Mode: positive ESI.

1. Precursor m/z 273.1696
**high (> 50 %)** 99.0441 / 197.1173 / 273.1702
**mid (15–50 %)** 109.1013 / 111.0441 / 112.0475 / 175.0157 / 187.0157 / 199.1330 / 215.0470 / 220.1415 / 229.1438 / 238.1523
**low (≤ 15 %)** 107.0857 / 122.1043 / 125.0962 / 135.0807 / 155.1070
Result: The ion is C14H25O5+. This ion alone may not settle the call. (p = 0.94). Retention 7.1 min.
Peaks: m/z 99.0441 C5H7O2+ | m/z 107.0857 C8H11+ | m/z 109.1013 C8H13+ | m/z 111.0441 C6H7O2+ | m/z 125.0962 C8H13O+ | m/z 135.0807 C9H11O+ | m/z 155.1070 C9H15O2+ | m/z 197.1173 C11H17O3+ loss of C3H8O2 | m/z 199.1330 C11H19O3+ loss of C3H6O2 | m/z 229.1438 C12H21O4+ loss of C2H4O | m/z 273.1702 C14H25O5+ precursor

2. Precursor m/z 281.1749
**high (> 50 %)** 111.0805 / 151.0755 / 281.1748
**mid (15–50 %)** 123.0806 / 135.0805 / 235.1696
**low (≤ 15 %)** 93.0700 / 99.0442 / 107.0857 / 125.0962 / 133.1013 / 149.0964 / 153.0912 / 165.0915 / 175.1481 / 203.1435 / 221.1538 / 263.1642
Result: The ion is C16H25O4+. (p = 1.00). Retention 7.2 min.
Peaks: m/z 93.0700 C7H9+ | m/z 99.0442 C5H7O2+ | m/z 107.0857 C8H11+ | m/z 111.0805 C7H11O+ | m/z 123.0806 C8H11O+ | m/z 125.0962 C8H13O+ | m/z 133.1013 C10H13+ | m/z 135.0805 C9H11O+ | m/z 149.0964 C10H13O+ | m/z 151.0755 C9H11O2+ | m/z 153.0912 C9H13O2+ | m/z 165.0915 C10H13O2+ | m/z 175.1481 C13H19+ | m/z 203.1435 C14H19O+ loss of C2H6O3 | m/z 221.1538 C14H21O2+ loss of C2H4O2 | m/z 235.1696 C15H23O2+ loss of CH2O2 | m/z 263.1642 C16H23O3+ loss of H2O | m/z 281.1748 C16H25O4+ precursor

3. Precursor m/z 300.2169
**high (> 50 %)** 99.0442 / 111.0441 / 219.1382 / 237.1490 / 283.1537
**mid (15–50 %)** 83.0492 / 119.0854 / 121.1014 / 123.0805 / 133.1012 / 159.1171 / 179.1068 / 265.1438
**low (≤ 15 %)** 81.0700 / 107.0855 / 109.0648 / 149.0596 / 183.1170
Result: Ion C16H30NO4+, likely [M+NH4]+ of C16H26O4; structure open. (p = 0.86). Retention 7.1 min.
Peaks: m/z 81.0700 C6H9+ | m/z 83.0492 C5H7O+ | m/z 99.0442 C5H7O2+ | m/z 107.0855 C8H11+ | m/z 109.0648 C7H9O+ | m/z 111.0441 C6H7O2+ | m/z 119.0854 C9H11+ | m/z 121.1014 C9H13+ | m/z 123.0805 C8H11O+ | m/z 133.1012 C10H13+ | m/z 149.0596 C9H9O2+ | m/z 159.1171 C12H15+ | m/z 183.1170 C14H15+ | m/z 219.1382 C14H19O2+ loss of C2H11NO2 | m/z 237.1490 C14H21O3+ loss of C2H9NO

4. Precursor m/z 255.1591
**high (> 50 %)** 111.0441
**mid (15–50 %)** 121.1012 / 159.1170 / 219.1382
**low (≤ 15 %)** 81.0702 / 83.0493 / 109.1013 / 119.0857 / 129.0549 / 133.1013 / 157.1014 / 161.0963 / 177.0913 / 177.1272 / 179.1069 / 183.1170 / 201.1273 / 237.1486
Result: Ion C14H23O4+, likely [M+H]+ of C14H22O4; structure open. (p = 0.98). Retention 7.1 min.
Peaks: m/z 81.0702 C6H9+ | m/z 83.0493 C5H7O+ | m/z 109.1013 C8H13+ | m/z 111.0441 C6H7O2+ | m/z 119.0857 C9H11+ | m/z 121.1012 C9H13+ | m/z 129.0549 C6H9O3+ | m/z 133.1013 C10H13+ | m/z 157.1014 C12H13+ loss of C2H10O4 | m/z 159.1170 C12H15+ loss of C2H8O4 | m/z 161.0963 C11H13O+ loss of C3H10O3 | m/z 177.1272 C12H17O+ loss of C2H6O3 | m/z 179.1069 C11H15O2+ loss of C3H8O2 | m/z 183.1170 C14H15+ loss of H8O4 | m/z 201.1273 C14H17O+ loss of 3 H2O | m/z 219.1382 C14H19O2+ loss of 2 H2O | m/z 237.1486 C14H21O3+ loss of H2O

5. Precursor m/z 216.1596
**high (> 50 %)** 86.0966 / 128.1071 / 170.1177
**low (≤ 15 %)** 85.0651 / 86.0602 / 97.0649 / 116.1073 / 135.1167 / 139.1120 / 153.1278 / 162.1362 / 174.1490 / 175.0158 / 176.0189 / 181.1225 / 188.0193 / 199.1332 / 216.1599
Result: Ethyl 3-(N-butylacetamido)propionate, CCCCN(CCC(=O)OCC)C(C)=O; C11H21NO3, [M+H]+. No standard was run. Likely class: Carboxylic acids and derivatives. (p = 0.95). Retention 7.2 min.
Peaks: m/z 86.0966 C5H12N+ | m/z 128.1071 C7H14NO+ (piece *CN(CCCC)C(C)=O) | m/z 170.1177 C9H16NO2+ loss of C2H6O | m/z 174.1490 C9H20NO2+ loss of C2H2O | m/z 181.1225 C11H17O2+ loss of H2O + NH3 | m/z 199.1332 C11H19O3+ loss of NH3 | m/z 216.1599 C11H22NO3+ precursor
Possible structures for C11H21NO3 [M+H]+ (probability): 0.95 Ethyl 3-(N-butylacetamido)propionate, CCCCN(CCC(=O)OCC)C(C)=O | 0.05 not listed

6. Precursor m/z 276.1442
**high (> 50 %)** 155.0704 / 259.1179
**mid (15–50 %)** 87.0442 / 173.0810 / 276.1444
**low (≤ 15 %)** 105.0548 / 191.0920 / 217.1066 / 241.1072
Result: The ion is C12H22NO6+. (p = 1.00). Retention 7.0 min.
Peaks: m/z 87.0442 C4H7O2+ | m/z 155.0704 C8H11O3+ | m/z 173.0810 C8H13O4+ | m/z 241.1072 C12H17O5+ loss of H2O + NH3 | m/z 259.1179 C12H19O6+ loss of NH3 | m/z 276.1444 C12H22NO6+ precursor

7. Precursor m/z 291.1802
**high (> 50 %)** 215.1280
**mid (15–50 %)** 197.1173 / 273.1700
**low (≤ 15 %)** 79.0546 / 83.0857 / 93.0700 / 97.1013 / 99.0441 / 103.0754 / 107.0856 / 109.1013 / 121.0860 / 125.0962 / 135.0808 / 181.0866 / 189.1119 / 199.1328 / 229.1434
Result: Ion C14H27O6+, likely [M+H]+ of C14H26O6; structure open. (p = 1.00). Retention 7.1 min.
Peaks: m/z 83.0857 C6H11+ | m/z 97.1013 C7H13+ | m/z 99.0441 C5H7O2+ | m/z 103.0754 C5H11O2+ | m/z 107.0856 C8H11+ | m/z 109.1013 C8H13+ | m/z 125.0962 C8H13O+ | m/z 189.1119 C9H17O4+ | m/z 197.1173 C11H17O3+ loss of C3H10O3 | m/z 199.1328 C11H19O3+ loss of C3H8O3 | m/z 215.1280 C11H19O4+ loss of C3H8O2 | m/z 229.1434 C12H21O4+ loss of C2H6O2 | m/z 273.1700 C14H25O5+ loss of H2O
Possible structures for C14H26O6 [M+H]+ (probability): 0.10 O=C(CCCCCCCC(=O)OCCCO)OCCO (in silico) | 0.05 COCCOCCOC(=O)CCCCCCCC(=O)O (in silico) | 0.85 not listed

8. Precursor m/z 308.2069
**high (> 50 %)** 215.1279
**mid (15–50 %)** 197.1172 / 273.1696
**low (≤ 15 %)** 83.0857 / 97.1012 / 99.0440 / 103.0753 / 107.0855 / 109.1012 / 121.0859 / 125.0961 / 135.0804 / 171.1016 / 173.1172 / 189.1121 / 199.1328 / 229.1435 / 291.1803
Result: Ion C14H30NO6+, likely [M+NH4]+ of C14H26O6; structure open. Likely class: Hydroxy acids and derivatives. (p = 1.00). Retention 7.1 min.
Peaks: m/z 97.1012 C7H13+ | m/z 99.0440 C5H7O2+ | m/z 103.0753 C5H11O2+ | m/z 125.0961 C8H13O+ | m/z 197.1172 C11H17O3+ | m/z 199.1328 C11H19O3+ | m/z 215.1279 C11H19O4+ loss of C3H11NO2 | m/z 229.1435 C12H21O4+ loss of C2H9NO2 | m/z 273.1696 C14H25O5+ loss of H2O + NH3 | m/z 291.1803 C14H27O6+ loss of NH3
Possible structures for C14H26O6 [M+NH4]+ (probability): 0.13 COCCOCCOC(=O)CCCCCCCC(=O)O (in silico) | 0.87 not listed

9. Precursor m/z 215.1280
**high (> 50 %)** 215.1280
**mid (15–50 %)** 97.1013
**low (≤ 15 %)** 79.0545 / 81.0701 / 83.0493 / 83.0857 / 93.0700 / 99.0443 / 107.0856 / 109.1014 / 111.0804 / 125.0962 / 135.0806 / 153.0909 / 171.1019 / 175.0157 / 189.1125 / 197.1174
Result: The ion is C11H19O4+. (p = 1.00). Retention 7.1 min.
Peaks: m/z 79.0545 C6H7+ | m/z 81.0701 C6H9+ | m/z 83.0857 C6H11+ | m/z 93.0700 C7H9+ | m/z 97.1013 C7H13+ | m/z 99.0443 C5H7O2+ | m/z 107.0856 C8H11+ | m/z 109.1014 C8H13+ | m/z 125.0962 C8H13O+ loss of C3H6O3 | m/z 135.0806 C9H11O+ loss of C2H8O3 | m/z 153.0909 C9H13O2+ loss of C2H6O2 | m/z 171.1019 C9H15O3+ loss of C2H4O | m/z 189.1125 C9H17O4+ loss of C2H2 | m/z 197.1174 C11H17O3+ loss of H2O | m/z 215.1280 C11H19O4+ precursor

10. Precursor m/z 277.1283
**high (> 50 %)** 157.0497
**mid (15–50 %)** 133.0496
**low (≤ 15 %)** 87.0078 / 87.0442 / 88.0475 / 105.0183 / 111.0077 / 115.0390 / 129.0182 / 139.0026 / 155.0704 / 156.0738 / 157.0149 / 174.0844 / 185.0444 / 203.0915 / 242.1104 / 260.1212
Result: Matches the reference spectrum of Triethyl citrate. Formula C12H20O7, ion [M+H]+, structure C(O)(CC(=O)OCC)(CC(=O)OCC)C(=O)OCC. (Organic acids and derivatives > Carboxylic acids and derivatives). Retention 7.0 min.
Peaks: m/z 87.0078 C3H3O3+ | m/z 105.0183 C3H5O4+ | m/z 111.0077 C5H3O3+ | m/z 115.0390 C5H7O3+ | m/z 129.0182 C5H5O4+ | m/z 133.0496 C5H9O4+ | m/z 157.0497 C7H9O4+ | m/z 203.0915 C9H15O5+ loss of C3H6O2

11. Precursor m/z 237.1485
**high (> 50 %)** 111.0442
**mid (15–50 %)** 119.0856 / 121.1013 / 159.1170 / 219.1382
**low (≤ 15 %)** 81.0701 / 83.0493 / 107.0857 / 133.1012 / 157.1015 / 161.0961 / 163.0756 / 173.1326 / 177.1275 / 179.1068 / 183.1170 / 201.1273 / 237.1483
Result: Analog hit: 7-methylidene-10-oxo-4-propan-2-ylundec-5-enoic acid | C=C(C=CC(CCC(=O)O)C(C)C)CCC(C)=O | [M+H]+ | delta -16.0313 | -CH4. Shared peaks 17, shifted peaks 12. Ion C14H21O3+, neutral C14H20O3. The formula is firmer than the structure. Retention 7.1 min.
Peaks: m/z 81.0701 C6H9+ | m/z 107.0857 C8H11+ | m/z 111.0442 C6H7O2+ | m/z 119.0856 C9H11+ | m/z 121.1013 C9H13+ | m/z 133.1012 C10H13+ | m/z 157.1015 C12H13+ loss of C2H8O3 | m/z 159.1170 C12H15+ loss of C2H6O3 | m/z 161.0961 C11H13O+ loss of C3H8O2 | m/z 163.0756 C10H11O2+ loss of C4H10O | m/z 173.1326 C13H17+ loss of CH2O2 + H2O | m/z 177.1275 C12H17O+ loss of C2H4O2 | m/z 179.1068 C11H15O2+ loss of C3H6O | m/z 183.1170 C14H15+ loss of 3 H2O | m/z 201.1273 C14H17O+ loss of 2 H2O | m/z 219.1382 C14H19O2+ loss of H2O | m/z 237.1483 C14H21O3+ precursor

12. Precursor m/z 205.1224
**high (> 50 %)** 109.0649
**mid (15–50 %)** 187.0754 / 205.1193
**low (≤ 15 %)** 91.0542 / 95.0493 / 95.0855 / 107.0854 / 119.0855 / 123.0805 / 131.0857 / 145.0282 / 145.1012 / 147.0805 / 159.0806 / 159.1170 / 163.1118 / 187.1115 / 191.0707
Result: The ion is C13H17O2+. (p = 1.00). Retention 7.2 min.
Peaks: m/z 91.0542 C7H7+ | m/z 95.0493 C6H7O+ | m/z 95.0855 C7H11+ | m/z 107.0854 C8H11+ loss of C5H6O2 | m/z 109.0649 C7H9O+ loss of C6H8O | m/z 119.0855 C9H11+ loss of C4H6O2 | m/z 123.0805 C8H11O+ loss of C5H6O | m/z 131.0857 C10H11+ loss of C3H6O2 | m/z 145.1012 C11H13+ loss of C2H4O2 | m/z 147.0805 C10H11O+ loss of C3H6O | m/z 159.0806 C11H11O+ loss of C2H6O | m/z 159.1170 C12H15+ loss of CH2O2 | m/z 163.1118 C11H15O+ loss of C2H2O | m/z 187.1115 C13H15O+ loss of H2O

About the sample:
Source given for the study: environmental samples
Acquired on: Q Exactive
Study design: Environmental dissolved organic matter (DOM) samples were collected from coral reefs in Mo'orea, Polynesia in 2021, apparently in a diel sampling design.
Material: reef water dissolved organic matter
Setting: coral reef
Study: Moorea2021 Diel PearlJam Recharge
